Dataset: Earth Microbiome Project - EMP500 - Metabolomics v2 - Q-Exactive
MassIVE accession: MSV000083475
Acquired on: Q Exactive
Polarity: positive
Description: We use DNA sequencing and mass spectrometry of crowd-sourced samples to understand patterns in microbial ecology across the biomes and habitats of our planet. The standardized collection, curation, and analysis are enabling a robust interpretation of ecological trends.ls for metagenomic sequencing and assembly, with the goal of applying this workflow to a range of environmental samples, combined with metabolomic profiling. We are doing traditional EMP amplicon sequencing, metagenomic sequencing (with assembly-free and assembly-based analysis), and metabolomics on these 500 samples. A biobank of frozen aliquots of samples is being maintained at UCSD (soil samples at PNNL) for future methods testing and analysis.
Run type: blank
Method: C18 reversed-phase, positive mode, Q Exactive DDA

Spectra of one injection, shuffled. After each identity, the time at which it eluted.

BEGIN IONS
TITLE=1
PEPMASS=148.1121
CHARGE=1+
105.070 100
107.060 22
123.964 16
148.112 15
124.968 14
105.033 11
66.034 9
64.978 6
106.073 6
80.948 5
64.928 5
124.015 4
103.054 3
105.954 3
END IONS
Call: Ion formula C10H14N+; adduct and structure open. Observed at 5.97 min.
Peak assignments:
66.034 = C4H4N+
105.070 = C8H9+
148.112 = precursor

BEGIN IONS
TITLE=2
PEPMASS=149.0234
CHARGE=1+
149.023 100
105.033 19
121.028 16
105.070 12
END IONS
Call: Ion formula C8H5O3+; adduct and structure open. Observed at 2.98 min.
Peak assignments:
105.033 = C7H5O+
121.028 = C7H5O2+
149.023 = precursor

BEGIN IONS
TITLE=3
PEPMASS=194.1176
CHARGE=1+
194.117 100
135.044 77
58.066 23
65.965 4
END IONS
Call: Likely formula C11H15NO2 ([M+H]+, ion C11H16NO2+). Observed at 11.16 min.
Candidates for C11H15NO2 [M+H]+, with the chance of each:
1,3-Benzodioxolylbutanamine, CCC(N)Cc1ccc2c(c1)OCO2 (26%)
3-[[ethyl(methyl)amino]methyl]benzoic acid, CCN(C)Cc1cccc(C(=O)O)c1 (6%)
CNC(C)Cc1cccc(C(=O)O)c1 (in silico) (3%)
something else (65%)
Peak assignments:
58.066 = C3H8N+
135.044 = C8H7O2+
194.117 = precursor

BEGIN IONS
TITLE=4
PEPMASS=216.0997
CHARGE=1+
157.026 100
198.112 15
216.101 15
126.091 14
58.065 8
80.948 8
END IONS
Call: Ion formula C11H15NNaO2+; adduct and structure open. This ion alone may not settle the call. Observed at 1.80 min.
Peak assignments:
58.065 = C3H8N+
126.091 = C7H12NO+
157.026 = C8H6NaO2+
216.101 = precursor

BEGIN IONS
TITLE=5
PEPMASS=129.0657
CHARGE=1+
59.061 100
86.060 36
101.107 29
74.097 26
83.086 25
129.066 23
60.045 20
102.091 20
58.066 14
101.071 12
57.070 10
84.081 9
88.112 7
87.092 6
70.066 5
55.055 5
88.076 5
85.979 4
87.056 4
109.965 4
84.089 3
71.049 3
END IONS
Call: Ion formula C5H9N2O2+; adduct and structure open. Observed at 5.79 min.
Peak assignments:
55.055 = C4H7+
57.070 = C4H9+
58.066 = C3H8N+
59.061 = C2H7N2+
60.045 = C2H6NO+
70.066 = C4H8N+
86.060 = C4H8NO+
101.071 = C4H9N2O+
129.066 = precursor

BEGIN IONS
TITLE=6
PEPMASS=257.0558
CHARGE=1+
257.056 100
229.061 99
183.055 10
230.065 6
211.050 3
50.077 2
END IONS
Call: Likely formula C13H8N2O4 ([M+H]+, ion C13H9N2O4+). Observed at 10.44 min.
Candidates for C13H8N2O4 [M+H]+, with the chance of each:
Phenacein, O=C(O)c1cc(=O)cc2[nH]c3c(O)cccc3nc1-2 (13%)
O=C(O)c1cc(=O)c2c(ccc3c(=O)cc[nH]c32)[nH]1 (in silico) (3%)
something else (84%)
Peak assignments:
183.055 = C11H7N2O+
229.061 = C12H9N2O3+
257.056 = precursor

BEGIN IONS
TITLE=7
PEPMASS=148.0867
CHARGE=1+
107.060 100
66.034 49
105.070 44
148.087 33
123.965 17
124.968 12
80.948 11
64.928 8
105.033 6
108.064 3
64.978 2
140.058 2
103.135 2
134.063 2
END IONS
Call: Ion formula C8H10N3+; adduct and structure open. Observed at 5.86 min.
Peak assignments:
66.034 = C4H4N+
107.060 = C6H7N2+
148.087 = precursor

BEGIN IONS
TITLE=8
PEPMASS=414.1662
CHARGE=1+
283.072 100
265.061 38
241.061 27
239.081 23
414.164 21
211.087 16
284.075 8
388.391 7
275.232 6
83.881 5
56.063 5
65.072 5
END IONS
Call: Likely formula C21H23N3O6 ([M+H]+, ion C21H24N3O6+). Likely class: Harmala alkaloids. Observed at 2.07 min.
Candidates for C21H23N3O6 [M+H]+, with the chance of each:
CC(C)CC(NC(=O)CC(O)c1nc(C(=O)O)cc2c1[nH]c1ccccc12)C(=O)O (in silico) (15%)
CCC(C)C(NC(=O)CC(O)c1nc(C(=O)O)cc2c1[nH]c1ccccc12)C(=O)O (in silico) (3%)
something else (82%)
Peak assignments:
211.087 = C13H11N2O+
239.081 = C14H11N2O2+
241.061 = C13H9N2O3+
265.061 = C15H9N2O3+
283.072 = C15H11N2O4+
414.164 = precursor

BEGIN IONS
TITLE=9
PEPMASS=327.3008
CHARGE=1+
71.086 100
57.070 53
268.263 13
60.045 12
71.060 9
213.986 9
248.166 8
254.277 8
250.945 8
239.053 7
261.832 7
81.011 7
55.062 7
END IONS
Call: Ion formula C19H39N2O2+; adduct and structure open. Observed at 10.71 min.
Peak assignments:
57.070 = C4H9+
60.045 = C2H6NO+
71.060 = C3H7N2+
71.086 = C5H11+
268.263 = C17H34NO+
